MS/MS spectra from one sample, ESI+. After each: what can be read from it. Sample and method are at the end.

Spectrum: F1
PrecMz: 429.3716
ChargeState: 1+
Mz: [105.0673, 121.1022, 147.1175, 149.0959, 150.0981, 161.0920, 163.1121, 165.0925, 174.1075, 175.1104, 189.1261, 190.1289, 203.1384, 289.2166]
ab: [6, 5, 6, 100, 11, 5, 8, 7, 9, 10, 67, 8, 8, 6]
Ion formula C29H49O2+; adduct and structure open. RT = 553 s.
Peaks:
  289.2166 C19H29O2+
  189.1261 C13H17O+
  175.1104 C12H15O+
  163.1121 C11H15O+
  149.0959 C10H13O+
  147.1175 C11H15+
  121.1022 C9H13+

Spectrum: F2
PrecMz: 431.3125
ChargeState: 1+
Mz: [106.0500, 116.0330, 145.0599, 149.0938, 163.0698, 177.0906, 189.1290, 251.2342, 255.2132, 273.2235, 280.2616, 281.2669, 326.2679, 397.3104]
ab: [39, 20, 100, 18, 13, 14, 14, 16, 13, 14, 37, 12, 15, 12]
C22H43N2O6+; most likely C22H42N2O6 as [M+H]+. No structure assigned. Likely class: Carboxylic acids and derivatives. RT = 558 s.
Structure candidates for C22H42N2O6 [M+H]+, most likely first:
  N-3-hydroxy-13-methyl-hexadecanoyl glycyl-serine, CC(C)CCCCCCCCCCCC(O)CC(=O)NCC(=O)NC(CO)C(=O)O 0.30
  CCCCCCCCCCCCCCC(O)CC(=O)NCC(=O)NC(CO)C(=O)O (in silico) 0.05
  not listed 0.65
Peaks:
  326.2679 C19H36NO3+
  280.2616 C18H34NO+
  177.0906 C11H13O2+
  145.0599 C5H9N2O3+
  116.0330 C4H6NO3+
  106.0500 C3H8NO3+

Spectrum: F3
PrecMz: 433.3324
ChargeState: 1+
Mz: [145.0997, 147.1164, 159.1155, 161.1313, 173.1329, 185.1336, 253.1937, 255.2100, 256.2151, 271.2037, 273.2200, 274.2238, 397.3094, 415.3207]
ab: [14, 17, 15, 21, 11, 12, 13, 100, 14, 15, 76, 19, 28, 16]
C27H45O4+; most likely C27H44O4 as [M+H]+. No structure assigned. RT = 570 s.
Peaks:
  415.3207 C27H43O3+ (H2O lost)
  397.3094 C27H41O2+ (2 H2O lost)
  273.2200 C19H29O+
  271.2037 C19H27O+
  255.2100 C19H27+
  173.1329 C13H17+
  161.1313 C12H17+
  159.1155 C12H15+
  147.1164 C11H15+

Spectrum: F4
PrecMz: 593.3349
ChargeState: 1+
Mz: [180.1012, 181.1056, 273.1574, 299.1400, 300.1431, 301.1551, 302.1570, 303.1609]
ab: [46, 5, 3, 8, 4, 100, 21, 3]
Ion formula C33H45N4O6+; adduct and structure open. Likely class: Tetrapyrroles and derivatives. RT = 578 s.
Peaks:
  301.1551 C17H21N2O3+
  300.1431 C14H22NO6+
  299.1400 C17H19N2O3+
  180.1012 C10H14NO2+

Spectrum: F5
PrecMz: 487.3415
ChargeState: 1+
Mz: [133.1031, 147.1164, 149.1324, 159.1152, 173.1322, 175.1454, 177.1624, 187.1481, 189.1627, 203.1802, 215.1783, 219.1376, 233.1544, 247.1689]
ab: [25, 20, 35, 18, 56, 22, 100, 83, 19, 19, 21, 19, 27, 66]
C30H47O5+; most likely C30H46O5 as [M+H]+. No structure assigned. Likely class: Prenol lipids. RT = 582 s.
Peaks:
  247.1689 C16H23O2+
  233.1544 C15H21O2+
  219.1376 C14H19O2+
  215.1783 C16H23+
  203.1802 C15H23+
  189.1627 C14H21+
  187.1481 C14H19+
  177.1624 C13H21+
  173.1322 C13H17+
  149.1324 C11H17+
  147.1164 C11H15+

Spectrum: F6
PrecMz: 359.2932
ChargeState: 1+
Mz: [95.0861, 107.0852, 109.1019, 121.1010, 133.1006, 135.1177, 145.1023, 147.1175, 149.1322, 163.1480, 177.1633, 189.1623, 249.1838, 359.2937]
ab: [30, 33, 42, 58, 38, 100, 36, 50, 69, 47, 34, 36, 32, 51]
Neutral formula C24H40O3 ([M+H-H2O]+); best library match Lithocholic acid, SMILES CC(CCC(=O)O)C1CCC2C3CCC4CC(O)CCC4(C)C3CCC12C. Class: Lipids and lipid-like molecules > Steroids and steroid derivatives. RT = 590 s.
Peaks:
  359.2937 precursor
  249.1838 C16H25O2+
  189.1623 C14H21+
  177.1633 C13H21+
  163.1480 C12H19+
  149.1322 C11H17+
  147.1175 C11H15+
  135.1177 C10H15+
  133.1006 C10H13+
  121.1010 C9H13+
  109.1019 C8H13+
  107.0852 C8H11+
  95.0861 C7H11+

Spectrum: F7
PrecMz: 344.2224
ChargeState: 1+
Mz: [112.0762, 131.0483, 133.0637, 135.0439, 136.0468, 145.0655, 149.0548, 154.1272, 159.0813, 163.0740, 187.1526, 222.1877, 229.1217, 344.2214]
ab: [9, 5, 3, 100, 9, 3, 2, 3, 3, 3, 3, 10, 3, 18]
Level 3: C21H29NO3 | [M+H]+ | Piperolein B or isomer | C1CCCCN1C(=O)CCCCCCC=Cc1ccc2c(c1)OCO2. Class: Organoheterocyclic compounds > Benzodioxoles. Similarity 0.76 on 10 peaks. RT = 594 s.
Peaks:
  344.2214 precursor
  145.0655 C10H9O+
  135.0439 C8H7O2+
  133.0637 C9H9O+
  131.0483 C9H7O+
  112.0762 C6H10NO+

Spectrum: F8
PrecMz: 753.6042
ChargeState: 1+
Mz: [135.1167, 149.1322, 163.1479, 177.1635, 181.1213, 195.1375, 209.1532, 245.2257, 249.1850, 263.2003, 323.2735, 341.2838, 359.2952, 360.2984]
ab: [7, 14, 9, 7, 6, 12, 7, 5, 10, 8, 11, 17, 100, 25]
Ion formula C48H81O6+; adduct and structure open. Likely class: Steroids and steroid derivatives. RT = 602 s.
Peaks:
  359.2952 C24H39O2+
  341.2838 C24H37O+
  323.2735 C24H35+
  263.2003 C17H27O2+
  249.1850 C16H25O2+
  245.2257 C18H29+
  209.1532 C13H21O2+
  195.1375 C12H19O2+
  181.1213 C11H17O2+
  177.1635 C13H21+
  163.1479 C12H19+
  149.1322 C11H17+
  135.1167 C10H15+

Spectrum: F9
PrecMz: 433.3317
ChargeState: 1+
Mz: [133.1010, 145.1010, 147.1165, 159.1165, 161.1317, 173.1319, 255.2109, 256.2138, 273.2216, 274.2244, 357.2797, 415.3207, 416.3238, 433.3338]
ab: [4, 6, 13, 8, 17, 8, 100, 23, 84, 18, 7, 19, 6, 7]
Ion formula C27H45O4+; adduct and structure open. RT = 602 s.
Peaks:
  433.3338 precursor
  415.3207 C27H43O3+ (H2O lost)
  357.2797 C24H37O2+ (C3H8O2 lost)
  273.2216 C19H29O+
  255.2109 C19H27+
  173.1319 C13H17+
  161.1317 C12H17+
  159.1165 C12H15+
  147.1165 C11H15+
  145.1010 C11H13+
  133.1010 C10H13+

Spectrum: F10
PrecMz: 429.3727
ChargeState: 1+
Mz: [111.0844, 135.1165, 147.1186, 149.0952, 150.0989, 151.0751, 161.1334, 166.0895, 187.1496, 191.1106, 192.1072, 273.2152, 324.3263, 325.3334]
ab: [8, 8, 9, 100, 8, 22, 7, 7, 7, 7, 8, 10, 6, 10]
Ion formula C29H49O2+; adduct and structure open. RT = 610 s.
Peaks:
  161.1334 C12H17+
  151.0751 C9H11O2+
  149.0952 C10H13O+
  135.1165 C10H15+

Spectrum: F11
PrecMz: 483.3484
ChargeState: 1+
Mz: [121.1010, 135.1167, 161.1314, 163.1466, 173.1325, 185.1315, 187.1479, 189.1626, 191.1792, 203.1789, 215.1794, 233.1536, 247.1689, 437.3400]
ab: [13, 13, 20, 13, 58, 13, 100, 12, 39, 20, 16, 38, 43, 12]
Ion formula C31H47O4+; adduct and structure open. Likely class: Prenol lipids. RT = 613 s.
Peaks:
  437.3400 C30H45O2+ (CH2O2 lost)
  247.1689 C16H23O2+
  233.1536 C15H21O2+
  215.1794 C16H23+
  203.1789 C15H23+
  191.1792 C14H23+
  189.1626 C14H21+
  187.1479 C14H19+
  185.1315 C14H17+
  173.1325 C13H17+
  161.1314 C12H17+
  135.1167 C10H15+
  121.1010 C9H13+

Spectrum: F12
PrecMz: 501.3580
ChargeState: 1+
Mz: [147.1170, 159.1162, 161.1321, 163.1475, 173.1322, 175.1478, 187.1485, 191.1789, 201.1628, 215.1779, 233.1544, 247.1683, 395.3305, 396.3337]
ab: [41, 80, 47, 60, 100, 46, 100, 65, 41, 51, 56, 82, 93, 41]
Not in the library, but it fragments like Platanic acid (CC(=O)C1CCC2(C(=O)O)CCC3(C)C(CCC4C5(C)CCC(O)C(C)(C)C5CCC43C)C12) offset by +42.0106 = +C2H2O. 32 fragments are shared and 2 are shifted. Likely C31H48O5, observed as [M+H]+. Treat the relationship as a lead only. RT = 613 s.
Peaks:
  395.3305 C28H43O+
  247.1683 C16H23O2+
  233.1544 C15H21O2+
  215.1779 C16H23+
  201.1628 C15H21+
  191.1789 C14H23+
  187.1485 C14H19+
  175.1478 C13H19+
  173.1322 C13H17+
  163.1475 C12H19+
  161.1321 C12H17+
  159.1162 C12H15+
  147.1170 C11H15+

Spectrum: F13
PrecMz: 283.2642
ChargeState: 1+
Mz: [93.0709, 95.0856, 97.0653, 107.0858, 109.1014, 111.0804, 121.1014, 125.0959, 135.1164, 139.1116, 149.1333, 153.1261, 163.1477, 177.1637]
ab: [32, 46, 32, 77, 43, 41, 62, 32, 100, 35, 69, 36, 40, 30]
Ion formula probably C18H35O2+. This ion alone may not settle the call. RT = 622 s.
Peaks:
  153.1261 C10H17O+
  149.1333 C11H17+
  139.1116 C9H15O+
  135.1164 C10H15+
  125.0959 C8H13O+
  121.1014 C9H13+
  111.0804 C7H11O+
  109.1014 C8H13+
  107.0858 C8H11+
  97.0653 C6H9O+
  95.0856 C7H11+
  93.0709 C7H9+

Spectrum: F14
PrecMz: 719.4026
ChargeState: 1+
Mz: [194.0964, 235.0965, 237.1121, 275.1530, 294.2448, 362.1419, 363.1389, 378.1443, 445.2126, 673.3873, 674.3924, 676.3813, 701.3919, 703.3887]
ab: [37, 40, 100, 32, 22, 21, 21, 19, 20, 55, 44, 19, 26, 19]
Ion C38H52FN8O5+; neutral C38H51FN8O5, RDBE 17; structure open. RT = 661 s.
Peaks:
  703.3887 C38H50FN7O5+•
  701.3919 C38H50FN8O4+ (H2O lost)
  294.2448 C15H33FNO3+

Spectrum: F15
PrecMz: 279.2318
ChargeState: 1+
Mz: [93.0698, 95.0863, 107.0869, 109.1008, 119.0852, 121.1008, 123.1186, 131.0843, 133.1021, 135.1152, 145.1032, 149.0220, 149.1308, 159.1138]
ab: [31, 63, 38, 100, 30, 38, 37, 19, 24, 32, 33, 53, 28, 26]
Ion formula C18H31O2+; adduct and structure open. RT = 676 s.
Peaks:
  133.1021 C10H13+
  131.0843 C10H11+
  121.1008 C9H13+
  119.0852 C9H11+
  109.1008 C8H13+
  95.0863 C7H11+
  93.0698 C7H9+

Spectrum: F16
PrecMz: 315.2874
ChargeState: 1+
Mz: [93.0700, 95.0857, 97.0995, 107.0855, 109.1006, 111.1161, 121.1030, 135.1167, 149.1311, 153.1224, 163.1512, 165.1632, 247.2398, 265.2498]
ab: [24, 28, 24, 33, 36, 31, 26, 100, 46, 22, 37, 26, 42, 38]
C19H39O3+; most likely C19H38O3 as [M+H]+. No structure assigned. Likely class: Fatty Acyls. RT = 723 s.
Peaks:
  247.2398 C18H31+ (CH8O3 lost)
  165.1632 C12H21+
  149.1311 C11H17+
  135.1167 C10H15+
  111.1161 C8H15+
  109.1006 C8H13+
  107.0855 C8H11+
  95.0857 C7H11+
  93.0700 C7H9+

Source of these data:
Organisms in the study include: Homo sapiens, Rattus norvegicus
MS platform: maXis
Preparation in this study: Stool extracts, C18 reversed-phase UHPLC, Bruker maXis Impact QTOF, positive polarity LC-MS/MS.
Sample: material: stool; method: C18 RP-UHPLC, positive mode, Bruker maXis Impact
Title: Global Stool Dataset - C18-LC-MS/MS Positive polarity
